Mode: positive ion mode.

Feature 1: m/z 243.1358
strong (>30%): 106.951 107.967 161.083 [C8H9N4+] 201.114 [C11H13N4+] 202.109 [C10H12N5+] 243.138 [precursor]
medium (5-30%): 90.977 110.072 [C5H8N3+] 134.072 [C7H8N3+] 136.087 [C7H10N3+] 148.087 [C8H10N3+] 158.071 [C9H8N3+] 160.087 [C9H10N3+] 163.098 [C8H11N4+] 175.098 [C9H11N4+] 200.093 [C10H10N5+] 216.125 [C11H14N5+] 226.109 [C12H12N5+]
-> The ion is C12H15N6+. Another ion of the same compound would help confirm this. Estimated probability 0.95. Retention time: 11.0 min.

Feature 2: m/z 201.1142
strong (>30%): 161.083 [C8H9N4+] 162.090 [C8H10N4+•] 201.113 [precursor]
medium (5-30%): 118.040 [C6H4N3+] 119.061 [C7H7N2+] 120.056 [C6H6N3+] 122.072 [C6H8N3+] 133.077 [C8H9N2+] 134.072 [C7H8N3+] 158.071 [C9H8N3+] 159.067 [C8H7N4+] 160.075 [C8H8N4+•] 160.087 [C9H10N3+] 173.082 [C9H9N4+] 174.103 [C10H12N3+] 175.098 [C9H11N4+] 179.093 185.082 [C10H9N4+]
-> Formula only (level 4): ion C11H13N4+; adduct uncertain. May be an in-source fragment of scan 1. Retention time: 11.0 min.

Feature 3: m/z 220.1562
strong (>30%): 109.077 [C6H9N2+] 110.072 [C5H8N3+] 111.092 [C6H11N2+] 112.087 [C5H10N3+] 136.087 [C7H10N3+] 137.082 [C6H9N4+] 138.103 [C7H12N3+] 162.103 [C9H12N3+] 177.114 178.109 [C8H12N5+] 203.129 [C11H15N4+] 220.156 [precursor]
medium (5-30%): 82.946 97.077 [C5H9N2+] 151.098 [C7H11N4+] 161.082 [C8H9N4+] 179.129 [C9H15N4+] 202.109
-> Best ion formula, uncertain: C11H18N5+. Estimated probability 0.52. Retention time: 11.0 min.

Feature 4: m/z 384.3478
strong (>30%): 69.071 [C5H9+] 71.086 [C5H11+] 81.071 [C6H9+] 83.086 [C6H11+] 90.977 95.086 [C7H11+] 97.102 [C7H13+] 109.102 [C8H13+] 111.117 [C8H15+] 114.092 [C6H12NO+] 121.102 [C9H13+] 123.117 [C9H15+] 135.117 [C10H15+] 149.133 [C11H17+] 163.148 [C12H19+] 303.305 [C22H39+] 321.316 [C22H41O+] 338.342 [C22H44NO+]
-> Ion C23H46NO3+, likely [M+H]+ of C23H45NO3; structure open. Estimated probability 0.93. Retention time: 11.1 min.
Candidates for C23H45NO3 [M+H]+, with the chance of each: 23-amino-23-oxotricosanoic acid, NC(=O)CCCCCCCCCCCCCCCCCCCCCC(=O)O, p=0.14; other, p=0.86

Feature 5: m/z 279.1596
strong (>30%): 149.024 [C8H5O3+]
medium (5-30%): 57.071 [C4H9+] 90.977 97.077 109.077 110.072 111.092 112.087 124.088 136.087 138.103 150.027 212.093 238.111 240.112 252.125 253.121 279.159 [precursor]
-> The ion is C16H23O4+. Likely class: Benzene and substituted derivatives. Estimated probability 0.99. Retention time: 11.1 min.
Candidates for C16H22O4 [M+H]+, with the chance of each: Dibutyl phthalate, CCCCOC(=O)c1ccccc1C(=O)OCCCC, p=0.26; Diisobutyl phthalate, CC(C)COC(=O)c1ccccc1C(=O)OCC(C)C, p=0.06; Octyl hydrogen phthalate, CCCCCCCCOC(=O)c1ccccc1C(=O)O, p=0.05; other, p=0.63

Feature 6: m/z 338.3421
strong (>30%): 57.071 [C4H9+] 69.071 [C5H9+] 71.086 [C5H11+] 81.071 [C6H9+] 83.086 [C6H11+] 85.102 [C6H13+] 95.086 [C7H11+] 97.102 [C7H13+] 100.076 [C5H10NO+] 109.102 [C8H13+] 111.117 [C8H15+] 114.092 [C6H12NO+] 121.102 [C9H13+] 128.107 [C7H14NO+] 135.117 [C10H15+] 149.133 [C11H17+] 303.305 [C22H39+] 338.342 [precursor]
-> The ion is C22H44NO+. Likely class: Fatty Acyls. Estimated probability 0.99. Retention time: 11.1 min.

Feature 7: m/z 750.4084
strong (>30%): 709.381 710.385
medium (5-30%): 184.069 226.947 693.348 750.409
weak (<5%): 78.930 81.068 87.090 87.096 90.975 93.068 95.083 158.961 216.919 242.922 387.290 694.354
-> No annotation. Retention time: 11.2 min.

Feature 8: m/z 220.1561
strong (>30%): 109.077 [C6H9N2+] 110.072 [C5H8N3+] 111.092 [C6H11N2+] 112.087 [C5H10N3+] 136.087 [C7H10N3+] 137.082 [C6H9N4+] 138.103 [C7H12N3+] 162.103 [C9H12N3+] 177.114 178.109 [C8H12N5+] 203.129 [C11H15N4+] 220.156 [precursor]
medium (5-30%): 97.077 [C5H9N2+] 124.087 [C6H10N3+] 151.098 [C7H11N4+] 161.082 [C8H9N4+] 179.129 [C9H15N4+] 202.109
-> Best ion formula, uncertain: C11H18N5+. Estimated probability 0.52. Retention time: 11.2 min.

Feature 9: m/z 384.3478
strong (>30%): 57.071 [C4H9+] 69.071 [C5H9+] 71.086 [C5H11+] 81.071 [C6H9+] 83.086 [C6H11+] 95.086 [C7H11+] 97.102 [C7H13+] 100.076 [C5H10NO+] 109.102 [C8H13+] 111.081 [C7H11O+] 111.117 [C8H15+] 114.092 [C6H12NO+] 121.102 [C9H13+] 135.117 [C10H15+] 149.133 [C11H17+] 303.306 [C22H39+] 321.316 [C22H41O+] 338.342 [C22H44NO+]
-> Ion C23H46NO3+, likely [M+H]+ of C23H45NO3; structure open. Estimated probability 0.93. Retention time: 11.2 min.
Candidates for C23H45NO3 [M+H]+, with the chance of each: 23-amino-23-oxotricosanoic acid, NC(=O)CCCCCCCCCCCCCCCCCCCCCC(=O)O, p=0.14; other, p=0.86

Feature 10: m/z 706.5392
strong (>30%): 184.074 [C5H15NO4P+]
medium (5-30%): 86.097 [C5H12N+]
weak (<5%): 125.000 185.077
-> Ion C38H77NO8P+, likely [M+H]+ of C38H76NO8P; structure open. Likely class: Glycerophospholipids. Estimated probability 0.97. Retention time: 11.2 min.

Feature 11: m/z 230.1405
strong (>30%): 188.093 [C9H10N5+] 189.114 [C10H13N4+] 230.141 [precursor]
medium (5-30%): 95.061 [C5H7N2+] 110.072 [C5H8N3+] 122.072 [C6H8N3+] 136.087 [C7H10N3+] 147.067 [C7H7N4+] 148.087 [C8H10N3+] 149.082 [C7H9N4+] 161.082 [C8H9N4+] 163.098 [C8H11N4+] 187.098 [C10H11N4+] 190.109 [C9H12N5+] 191.117 [C9H13N5+•] 202.109 [C10H12N5+] 213.114 [C12H13N4+] 214.110 [C11H12N5+]
-> Best ion formula, uncertain: C12H16N5+. Estimated probability 0.56. Retention time: 11.2 min.

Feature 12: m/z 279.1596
strong (>30%): 149.024 [C8H5O3+]
medium (5-30%): 57.071 [C4H9+] 90.977 97.077 110.072 111.092 112.088 124.088 150.027 150.103 212.092 238.110 239.105 240.112 251.103 252.124 253.121 279.159 [precursor]
-> The ion is C16H23O4+. Likely class: Benzene and substituted derivatives. Estimated probability 1.00. Retention time: 11.3 min.
Candidates for C16H22O4 [M+H]+, with the chance of each: Dibutyl phthalate, CCCCOC(=O)c1ccccc1C(=O)OCCCC, p=0.15; Octyl hydrogen phthalate, CCCCCCCCOC(=O)c1ccccc1C(=O)O, p=0.05; Diisobutyl phthalate, CC(C)COC(=O)c1ccccc1C(=O)OCC(C)C, p=0.05; other, p=0.75

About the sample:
Organism: Mus musculus
Instrument: Q Exactive Plus
This injection: treatment: acetamiprid; material: cells; strain: Neuro-2a
Dataset: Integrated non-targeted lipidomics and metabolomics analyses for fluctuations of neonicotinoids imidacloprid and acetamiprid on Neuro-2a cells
